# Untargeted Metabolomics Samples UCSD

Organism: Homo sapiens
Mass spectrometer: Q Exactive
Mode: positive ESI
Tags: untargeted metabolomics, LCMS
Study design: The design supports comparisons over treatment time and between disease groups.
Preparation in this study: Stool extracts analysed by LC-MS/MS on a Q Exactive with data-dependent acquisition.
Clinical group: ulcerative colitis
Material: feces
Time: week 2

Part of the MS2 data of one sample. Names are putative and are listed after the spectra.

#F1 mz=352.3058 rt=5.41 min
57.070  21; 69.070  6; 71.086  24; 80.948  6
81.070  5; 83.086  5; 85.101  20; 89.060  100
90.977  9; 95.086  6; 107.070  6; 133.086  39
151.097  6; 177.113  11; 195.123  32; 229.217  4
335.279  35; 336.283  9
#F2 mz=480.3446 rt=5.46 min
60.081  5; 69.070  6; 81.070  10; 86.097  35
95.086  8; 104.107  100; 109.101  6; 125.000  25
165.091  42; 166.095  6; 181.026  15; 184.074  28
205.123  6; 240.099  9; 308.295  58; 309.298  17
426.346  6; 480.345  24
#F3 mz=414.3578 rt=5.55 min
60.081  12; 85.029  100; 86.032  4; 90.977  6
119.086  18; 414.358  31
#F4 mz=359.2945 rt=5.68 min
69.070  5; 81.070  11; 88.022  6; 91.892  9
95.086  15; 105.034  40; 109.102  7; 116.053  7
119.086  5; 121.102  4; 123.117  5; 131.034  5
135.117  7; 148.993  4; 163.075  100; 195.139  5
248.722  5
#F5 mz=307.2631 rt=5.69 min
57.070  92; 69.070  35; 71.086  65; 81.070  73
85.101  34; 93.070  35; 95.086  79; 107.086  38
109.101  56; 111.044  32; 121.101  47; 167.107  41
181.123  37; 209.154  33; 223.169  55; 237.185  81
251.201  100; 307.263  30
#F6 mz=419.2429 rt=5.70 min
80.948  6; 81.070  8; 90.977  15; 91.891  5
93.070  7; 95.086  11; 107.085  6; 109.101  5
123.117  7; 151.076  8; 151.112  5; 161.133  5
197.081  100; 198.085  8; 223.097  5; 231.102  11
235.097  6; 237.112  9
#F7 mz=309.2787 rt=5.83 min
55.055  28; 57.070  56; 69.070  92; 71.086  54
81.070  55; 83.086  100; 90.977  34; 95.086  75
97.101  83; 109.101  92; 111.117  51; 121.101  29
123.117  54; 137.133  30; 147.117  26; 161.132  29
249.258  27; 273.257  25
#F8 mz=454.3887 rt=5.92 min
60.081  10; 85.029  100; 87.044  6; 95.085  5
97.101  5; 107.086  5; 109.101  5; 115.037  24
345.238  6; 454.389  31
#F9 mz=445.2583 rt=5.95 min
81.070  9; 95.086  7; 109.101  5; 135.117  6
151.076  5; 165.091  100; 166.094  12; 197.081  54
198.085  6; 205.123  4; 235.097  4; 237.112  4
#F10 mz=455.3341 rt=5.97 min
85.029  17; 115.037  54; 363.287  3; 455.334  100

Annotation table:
F1 (352.3058): Ion C18H42NO5+, likely [M+NH4]+ of C18H38O5; structure open.
Peaks: m/z 57.070 C4H9+ | m/z 69.070 C5H9+ | m/z 71.086 C5H11+ | m/z 81.070 C6H9+ | m/z 83.086 C6H11+ | m/z 85.101 C6H13+ | m/z 95.086 C7H11+ | m/z 107.070 C4H11O3+ | m/z 151.097 C6H15O4+ | m/z 195.123 C8H19O5+ | m/z 335.279 C18H39O5+ (loss of NH3)
Possible structures for C18H38O5 [M+NH4]+ (probability): 2-[2-[2-(2-decoxyethoxy)ethoxy]ethoxy]ethanol, CCCCCCCCCCOCCOCCOCCOCCO: 37% | 2-[2-[2-[2-(8-methylnonoxy)ethoxy]ethoxy]ethoxy]ethanol, CC(C)CCCCCCCOCCOCCOCCOCCO: 5% | something else: 58%
F2 (480.3446): Ion C24H51NO6P+, likely [M+H]+ of C24H50NO6P; structure open. Class: Glycerophospholipids.
Peaks: m/z 60.081 C3H10N+ | m/z 69.070 C5H9+ | m/z 81.070 C6H9+ | m/z 86.097 C5H12N+ | m/z 95.086 C7H11+ | m/z 104.107 C5H14NO+ | m/z 109.101 C8H13+ | m/z 125.000 C2H6O4P+ | m/z 165.091 C10H13O2+ | m/z 181.026 C5H10O5P+ | m/z 184.074 C5H15NO4P+ | m/z 205.123 C13H17O2+ | m/z 240.099 C8H19NO5P+ | m/z 308.295 C20H38NO+ | m/z 480.345 precursor
F3 (414.3578): Fragments are those of a acylcarnitine. Mass fits CAR 17:0, C24H47NO4, as [M+H]+. Branching and the place of the chain on the backbone are not determined.
Peaks: m/z 60.081 C3H10N+ | m/z 85.029 C4H5O2+ | m/z 119.086 C9H11+ | m/z 414.358 precursor
F4 (359.2945): The ion is C24H39O2+.
Peaks: m/z 69.070 C5H9+ | m/z 81.070 C6H9+ | m/z 95.086 C7H11+ | m/z 105.034 C7H5O+ | m/z 109.102 C8H13+ | m/z 119.086 C9H11+ | m/z 121.102 C9H13+ | m/z 123.117 C9H15+ | m/z 135.117 C10H15+ | m/z 163.075 C10H11O2+ | m/z 195.139 C12H19O2+
Possible structures for C24H38O2 [M+H]+ (probability): 1-Phenyloctadecane-1,3-dione, CCCCCCCCCCCCCCCC(=O)CC(=O)c1ccccc1: 45% | [(E)-heptadec-1-enyl] benzoate, CCCCCCCCCCCCCCCC=COC(=O)c1ccccc1: 4% | something else: 51%
F5 (307.2631): The ion is C20H35O2+.
Peaks: m/z 57.070 C4H9+ | m/z 69.070 C5H9+ | m/z 71.086 C5H11+ | m/z 81.070 C6H9+ | m/z 85.101 C6H13+ | m/z 93.070 C7H9+ | m/z 95.086 C7H11+ | m/z 107.086 C8H11+ | m/z 109.101 C8H13+ | m/z 111.044 C6H7O2+ | m/z 121.101 C9H13+ | m/z 167.107 C10H15O2+ | m/z 181.123 C11H17O2+ | m/z 209.154 C13H21O2+ (loss of C7H14) | m/z 223.169 C14H23O2+ (loss of C6H12) | m/z 237.185 C15H25O2+ (loss of C5H10) | m/z 251.201 C16H27O2+ (loss of C4H8) | m/z 307.263 precursor
F6 (419.2429): The ion is C24H35O6+. Class: Prenol lipids.
Peaks: m/z 81.070 C6H9+ | m/z 93.070 C7H9+ | m/z 95.086 C7H11+ | m/z 107.085 C8H11+ | m/z 109.101 C8H13+ | m/z 123.117 C9H15+ | m/z 151.076 C9H11O2+ | m/z 151.112 C10H15O+ | m/z 161.133 C12H17+ | m/z 197.081 C10H13O4+ | m/z 223.097 C12H15O4+ | m/z 231.102 C14H15O3+ | m/z 235.097 C13H15O4+ | m/z 237.112 C13H17O4+
F7 (309.2787): The ion is C20H37O2+.
Peaks: m/z 55.055 C4H7+ | m/z 57.070 C4H9+ | m/z 69.070 C5H9+ | m/z 71.086 C5H11+ | m/z 81.070 C6H9+ | m/z 83.086 C6H11+ | m/z 95.086 C7H11+ | m/z 97.101 C7H13+ | m/z 109.101 C8H13+ | m/z 111.117 C8H15+ | m/z 121.101 C9H13+ | m/z 123.117 C9H15+ | m/z 137.133 C10H17+ | m/z 147.117 C11H15+ | m/z 161.132 C12H17+ | m/z 249.258 C18H33+ (loss of C2H4O2) | m/z 273.257 C20H33+ (loss of 2 H2O)
F8 (454.3887): The ion is C27H52NO4+.
Peaks: m/z 60.081 C3H10N+ | m/z 85.029 C4H5O2+ | m/z 87.044 C4H7O2+ | m/z 95.085 C7H11+ | m/z 97.101 C7H13+ | m/z 107.086 C8H11+ | m/z 109.101 C8H13+ | m/z 454.389 precursor
F9 (445.2583): The ion is C26H37O6+. (p = 0.98).
Peaks: m/z 81.070 C6H9+ | m/z 95.086 C7H11+ | m/z 109.101 C8H13+ | m/z 135.117 C10H15+ | m/z 151.076 C9H11O2+ | m/z 165.091 C10H13O2+ | m/z 197.081 C10H13O4+ | m/z 205.123 C13H17O2+ | m/z 235.097 C13H15O4+ | m/z 237.112 C13H17O4+
F10 (455.3341): Ion C24H48NaO6+, likely [M+Na]+ of C24H48O6; structure open. (p = 0.94).
Peaks: m/z 85.029 C4H5O2+ | m/z 115.037 C3H8NaO3+ | m/z 363.287 C21H40NaO3+ (loss of C3H8O3) | m/z 455.334 precursor
